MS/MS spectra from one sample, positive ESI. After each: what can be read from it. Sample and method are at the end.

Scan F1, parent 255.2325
237.222	100 [C16H29O+]
219.210	49 [C16H27+]
255.231	48 [C16H31O2+ precursor]
143.107	35 [C8H15O2+]
107.086	34 [C8H11+]
238.224	25
125.096	25 [C8H13O+]
95.084	22 [C7H11+]
139.111	22 [C9H15O+]
121.103	22
149.131	21
167.142	20 [C11H19O+]
135.116	18 [C10H15+]
109.101	17 [C8H13+]
85.100	15 [C6H13+]
171.177	14
181.158	14 [C12H21O+]
111.081	14 [C7H11O+]
97.065	12
213.186	12
195.174	11
185.154	11 [C11H21O2+]
113.096	11
127.146	11
199.171	10 [C12H23O2+]
227.139	10
163.150	10
97.104	8
136.119	8
185.190	8
113.131	8
172.143	8
81.071	8 [C6H9+]
195.215	8
93.070	7 [C7H9+]
83.088	7
Call: Tentative: FA 16:1 (C16H30O2, [M+H]+). Belongs to fatty acid. Elutes at 368 s.

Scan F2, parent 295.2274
277.218	100 [C18H29O2+]
278.221	28
151.111	18 [C10H15O+]
147.116	16 [C11H15+]
95.085	15 [C7H11+]
295.230	14 [C18H31O3+ precursor]
163.146	13
259.203	9
95.049	8 [C6H7O+]
165.125	8
175.147	8 [C13H19+]
189.113	8
109.100	8 [C8H13+]
123.122	7
135.084	6
255.129	6
177.155	6
176.195	5
277.281	5
284.055	5
249.223	5 [C17H29O+]
221.154	5 [C14H21O2+]
125.097	5 [C8H13O+]
185.134	5
235.123	5
99.043	5 [C5H7O2+]
161.126	5
279.233	5
201.162	5 [C15H21+]
149.131	5 [C11H17+]
217.205	5
105.067	5
149.101	5
107.084	5
121.100	5 [C9H13+]
83.043	5
Call: Composition C18H31O3+; not identified further. Elutes at 382 s.

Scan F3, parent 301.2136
189.128	100 [C13H17O+]
301.214	90 [C18H30NaO2+ precursor]
285.280	25
189.163	24 [C14H21+]
259.203	23 [C16H28NaO+]
186.084	22
299.112	19
175.110	17
203.113	17
165.128	17 [C11H17O+]
203.143	14 [C14H19O+]
135.111	14
190.128	14
277.208	13
161.132	13 [C12H17+]
275.024	12
133.101	12 [C10H13+]
194.197	12
267.175	12
162.138	11
191.126	11
204.148	11
299.367	11
206.815	10
229.096	10
241.188	10
245.081	8
285.001	8
119.081	7
282.252	7
299.044	6
172.970	5
278.713	5
265.275	4
296.354	4
Call: Composition C18H30NaO2+; not identified further. Another ion of the same compound would help confirm this. Elutes at 438 s.

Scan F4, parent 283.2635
247.240	100 [C18H31+]
265.253	95 [C18H33O+]
139.111	34 [C9H15O+]
283.262	30 [C18H35O2+ precursor]
109.100	29 [C8H13+]
111.079	25 [C7H11O+]
167.142	24 [C11H19O+]
213.183	23 [C13H25O2+]
163.148	23
135.115	22
85.101	20 [C6H13+]
181.160	20
153.128	19 [C10H17O+]
107.090	19
195.174	19 [C13H23O+]
139.147	18 [C10H19+]
209.192	16 [C14H25O+]
129.090	15 [C7H13O2+]
248.248	15
97.101	15 [C7H13+]
142.132	15
121.100	14 [C9H13+]
185.151	14
81.068	14 [C6H9+]
182.161	14
95.086	14 [C7H11+]
199.169	13 [C12H23O2+]
157.122	13 [C9H17O2+]
115.075	13 [C6H11O2+]
123.118	13 [C9H15+]
136.119	13
125.096	13 [C8H13O+]
137.133	12 [C10H17+]
149.135	12
171.138	12 [C10H19O2+]
101.058	12
Call: Ion C18H35O2+, likely [M+H]+ of C18H34O2; structure open. Elutes at 405 s.

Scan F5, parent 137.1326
81.070	100 [C6H9+]
137.133	95 [C10H17+ precursor]
95.085	50 [C7H11+]
121.024	21
123.011	17
Call: Composition C10H17+; not identified further. Elutes at 298 s.

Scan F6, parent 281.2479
111.117	100 [C8H15+]
245.227	76 [C18H29+]
263.237	64 [C18H31O+]
189.163	58
95.087	53 [C7H11+]
83.086	48 [C6H11+]
167.143	46 [C11H19O+]
179.179	46 [C13H23+]
147.118	42
175.147	40
119.087	35 [C9H11+]
109.102	35 [C8H13+]
219.210	31 [C16H27+]
97.100	31 [C7H13+]
263.268	29
124.114	28
161.134	28
155.142	27 [C10H19O+]
264.243	27
169.127	27
209.192	27
141.092	27 [C8H13O2+]
149.129	27
155.980	26
137.134	25
157.124	25
181.159	25 [C12H21O+]
133.100	25 [C10H13+]
165.125	25
178.172	25
111.030	24
222.227	24
110.913	24
171.124	23
173.150	23
243.215	23
Call: Composition C18H33O2+; not identified further. Elutes at 380 s.

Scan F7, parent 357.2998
265.253	100 [C18H33O+]
339.289	57 [C21H39O3+]
247.243	36 [C18H31+]
266.257	23
121.101	23 [C9H13+]
135.117	21 [C10H15+]
149.134	18
283.264	17 [C18H35O2+]
357.298	15 [C21H41O4+ precursor]
95.085	12 [C7H11+]
340.291	11
109.101	11 [C8H13+]
248.247	11
165.163	10 [C12H21+]
97.101	9 [C7H13+]
137.133	8 [C10H17+]
123.116	7 [C9H15+]
151.146	7
195.176	6
143.144	6 [C9H19O+]
107.086	5 [C8H11+]
205.195	5
99.080	5 [C6H11O+]
93.054	5
163.148	5 [C12H19+]
97.063	4 [C6H9O+]
85.101	4 [C6H13+]
139.113	4
125.134	4
179.179	4 [C13H23+]
339.341	4
191.180	4 [C14H23+]
249.249	4
122.104	3
129.088	3
341.295	3
Call: Tentative: MG 18:1 (C21H40O4, [M+H]+). Elutes at 457 s.

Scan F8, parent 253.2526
95.084	100 [C7H11+]
253.256	46
97.101	44 [C7H13+]
137.135	43
109.103	41
139.148	32 [C10H19+]
81.069	29 [C6H9+]
111.117	27 [C8H15+]
107.090	24
113.095	22 [C7H13O+]
112.124	21
179.174	20
127.151	19
236.250	18
127.108	18
228.026	18
83.086	17 [C6H11+]
110.106	16
123.116	15 [C9H15+]
151.152	15
173.027	14
139.176	14
152.121	14
125.137	13
96.091	13
165.164	7 [C12H21+]
235.235	5
Call: Composition C17H33O+; not identified further. Elutes at 488 s.
Structure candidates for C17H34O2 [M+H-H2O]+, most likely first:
- 5-hydroxyheptadecan-2-one, CCCCCCCCCCCCC(O)CCC(C)=O 17%
- 2-hydroxyheptadecan-4-one, CCCCCCCCCCCCCC(=O)CC(C)O 5%
- something else 78%

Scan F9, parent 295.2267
277.217	100 [C18H29O2+]
179.144	62 [C12H19O+]
295.227	35 [C18H31O3+ precursor]
293.206	28
99.079	24 [C6H11O+]
107.084	19
121.101	17 [C9H13+]
278.218	17
149.131	16
135.116	15 [C10H15+]
105.069	13 [C8H9+]
137.031	12
155.179	12 [C11H23+]
161.135	12
180.146	12
120.085	11
105.045	11
141.084	11
223.067	11
221.114	11
154.096	10
261.207	10
140.997	10
255.148	10
81.071	9 [C6H9+]
151.130	9
277.171	9
93.069	9 [C7H9+]
220.146	9
91.051	9
133.101	9 [C10H13+]
259.204	9 [C18H27O+]
217.162	9
127.073	8
95.083	8
163.149	8 [C12H19+]
Call: Composition C18H31O3+; not identified further. Elutes at 377 s.

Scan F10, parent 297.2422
279.232	100 [C18H31O2+]
183.140	42
280.235	33
153.126	25 [C10H17O+]
275.151	24
261.220	24 [C18H29O+]
135.116	20 [C10H15+]
107.085	20 [C8H11+]
252.234	15
184.140	14
251.238	13 [C17H31O+]
121.099	13
243.206	12
169.157	11 [C11H21O+]
99.098	11
276.157	9
179.185	9
243.236	9
265.139	9
137.132	9 [C10H17+]
99.080	9 [C6H11O+]
181.119	9
277.277	9
149.106	9
149.131	9
177.168	9
293.160	9
161.129	9
193.201	9
257.143	9
109.096	8
151.147	8 [C11H19+]
189.166	8
201.162	8 [C15H21+]
134.986	8
183.172	8
Call: Composition C18H33O3+; not identified further. Elutes at 399 s.

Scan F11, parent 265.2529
265.252	100 [C18H33O+ precursor]
247.243	18 [C18H31+]
95.085	15 [C7H11+]
121.101	11 [C9H13+]
135.117	10 [C10H15+]
149.133	8 [C11H17+]
109.100	6 [C8H13+]
163.152	6
97.102	5 [C7H13+]
177.166	5
151.146	5
137.133	4 [C10H17+]
107.086	4 [C8H11+]
248.243	4
111.119	4
143.143	3 [C9H19O+]
123.114	3
127.112	3 [C8H15O+]
179.175	3
150.142	3
81.067	3
169.908	2
97.066	2
247.286	2
83.085	2 [C6H11+]
109.057	2
124.120	2
93.069	2 [C7H9+]
99.076	2
111.079	2 [C7H11O+]
209.190	2 [C14H25O+]
248.284	2
263.716	2
125.131	2
98.108	2
139.115	2
Call: Composition C18H33O+; not identified further. Class: Fatty Acyls. Elutes at 482 s.

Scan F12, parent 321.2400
321.241	100 [C18H34NaO3+ precursor]
229.195	29 [C17H25+]
159.114	6
226.070	3
201.168	3
235.104	3
222.198	3
319.203	3
281.124	3
159.147	2
185.136	2
121.096	2
229.084	2
231.942	2
307.724	2
231.095	2
136.079	2
230.195	2
228.978	2
249.743	2
278.215	2
202.166	2
301.175	2
303.786	2
229.797	2
97.103	2
247.240	2
275.143	2
287.179	2
226.800	2
303.290	2
304.881	2
160.129	2
163.963	2
Call: Composition C18H34NaO3+; not identified further. Another ion of the same compound would help confirm this. Elutes at 409 s.

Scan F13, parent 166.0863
134.060	100 [C8H8NO+]
166.086	61 [C9H12NO2+ precursor]
135.065	19
133.055	13
116.051	9 [C8H6N+]
134.039	8
77.090	7
91.051	7
147.124	6
149.193	6
124.054	5
106.061	4
145.158	2
Call: Ion C9H12NO2+, likely [M+H]+ of C9H11NO2; structure open. Elutes at 298 s.
Structure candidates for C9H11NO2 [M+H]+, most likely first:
- Methyl 2-(methylamino)benzoate, CNc1ccccc1C(=O)OC 39%
- 2-methoxy-2,3-dihydro-1H-indol-5-ol, COC1Cc2cc(O)ccc2N1 8%
- something else 53%

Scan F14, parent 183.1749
109.101	100 [C8H13+]
95.085	98 [C7H11+]
85.101	68 [C6H13+]
183.173	44 [C12H23O+ precursor]
81.069	31 [C6H9+]
83.085	23 [C6H11+]
165.162	16 [C12H21+]
123.118	15 [C9H15+]
97.101	14 [C7H13+]
99.115	13 [C7H15+]
96.090	12
110.105	7
113.132	5 [C8H17+]
86.105	5
111.115	4
166.172	3
82.071	3
94.073	3
75.947	3
165.128	3
86.904	2
140.047	2
159.967	2
123.147	2
91.049	2
124.117	2
101.092	2
107.088	2
115.112	2
79.049	2
94.881	2
82.022	2
85.063	2
94.914	2
111.072	2
112.953	2
Call: Composition C12H23O+; not identified further. Elutes at 391 s.

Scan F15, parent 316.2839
299.259	100 [C18H35O3+]
141.128	28 [C9H17O+]
300.263	26
263.236	9 [C18H31O+]
123.116	7 [C9H15+]
245.226	7 [C18H29+]
281.249	6 [C18H33O2+]
109.100	6 [C8H13+]
181.162	6
165.128	5 [C11H17O+]
142.131	5
235.242	5 [C17H31+]
111.116	5 [C8H15+]
147.117	4 [C11H15+]
282.251	4
125.127	4
151.147	4
196.177	4
253.253	4
163.147	3
222.195	3
121.076	3
137.132	3
134.055	3
193.157	3
299.336	3
105.083	3
111.093	3
240.108	3
241.178	3
164.072	3
153.165	3
183.134	3
235.278	3
133.101	3
200.168	3
Call: Composition C18H38NO3+; not identified further. Class: Fatty Acyls. Elutes at 415 s.

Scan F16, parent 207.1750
207.175	100 [C14H23O+ precursor]
111.116	18 [C8H15+]
189.164	15 [C14H21+]
123.117	13 [C9H15+]
123.080	7 [C8H11O+]
149.132	6 [C11H17+]
151.112	5 [C10H15O+]
109.065	4 [C7H9O+]
190.167	4
111.081	4 [C7H11O+]
133.100	4 [C10H13+]
85.064	4 [C5H9O+]
112.119	4
135.114	4
107.086	3 [C8H11+]
97.102	3 [C7H13+]
147.116	3 [C11H15+]
119.084	2 [C9H11+]
124.120	2
105.069	2 [C8H9+]
109.102	2 [C8H13+]
95.052	2
95.086	2 [C7H11+]
112.084	2
162.089	2
165.125	1
97.063	1 [C6H9O+]
113.124	1
137.135	1
151.017	1
152.141	1
113.972	1
143.074	1
110.110	1
194.102	1
93.069	1 [C7H9+]
Call: Composition C14H23O+; not identified further. Elutes at 386 s.

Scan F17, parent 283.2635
265.253	100 [C18H33O+]
247.243	67 [C18H31+]
283.264	48 [C18H35O2+ precursor]
121.102	46 [C9H13+]
181.157	32
135.117	30 [C10H15+]
167.145	30
95.085	27 [C7H11+]
97.102	25 [C7H13+]
163.148	24
111.078	24
149.131	23
107.085	23 [C8H11+]
125.095	22 [C8H13O+]
266.255	21
125.132	20 [C9H17+]
153.128	19 [C10H17O+]
191.177	19
209.189	19 [C14H25O+]
129.089	18
143.106	18 [C8H15O2+]
83.085	17 [C6H11+]
213.183	17 [C13H25O2+]
111.115	16
139.111	16 [C9H15O+]
227.202	16 [C14H27O2+]
157.122	16 [C9H17O2+]
171.137	15 [C10H19O2+]
248.246	14
177.163	14
195.173	14 [C13H23O+]
99.119	13
185.153	13 [C11H21O2+]
164.153	12
97.065	12 [C6H9O+]
199.170	12 [C12H23O2+]
Call: Composition C18H35O2+; not identified further. Elutes at 403 s.

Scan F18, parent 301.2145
189.128	100 [C13H17O+]
301.213	30 [C18H30NaO2+ precursor]
259.206	12 [C18H27O+]
190.131	11
161.132	3
171.114	3
260.209	3
160.126	2
257.233	2
175.114	1
191.134	1
285.228	1
149.139	1
167.114	1
147.117	1
119.085	1
241.196	1
182.946	1
172.118	1
277.221	1
157.096	1
184.176	1
189.078	1
263.256	1
133.100	1
Call: Composition C18H30NaO2+; not identified further. Another ion of the same compound would help confirm this. Elutes at 434 s.

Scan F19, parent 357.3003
265.252	100 [C18H33O+]
339.290	49 [C21H39O3+]
247.243	34 [C18H31+]
266.256	16
357.301	16 [C21H41O4+ precursor]
340.294	14
109.100	10
149.131	10 [C11H17+]
121.101	9 [C9H13+]
95.085	9 [C7H11+]
283.266	9
135.117	8 [C10H15+]
169.162	6
136.120	5
111.115	5
151.149	5 [C11H19+]
97.102	4 [C7H13+]
107.086	4 [C8H11+]
123.116	4 [C9H15+]
163.148	4 [C12H19+]
97.066	4 [C6H9O+]
81.070	4 [C6H9+]
122.102	4
125.128	3
165.163	3 [C12H21+]
137.133	3 [C10H17+]
181.158	3
93.070	3 [C7H9+]
195.174	3 [C13H23O+]
99.079	3 [C6H11O+]
177.164	3 [C13H21+]
320.193	3
191.179	3 [C14H23+]
284.262	3
208.781	2
103.041	2
Call: Tentative: MG 18:1 (C21H40O4, [M+H]+). Elutes at 458 s.

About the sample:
Species named by the depositors: Homo sapiens
Mass spectrometer: maXis
Material: personal beauty product
Method: UPLC-Q-TOF maXis positive mode
Study: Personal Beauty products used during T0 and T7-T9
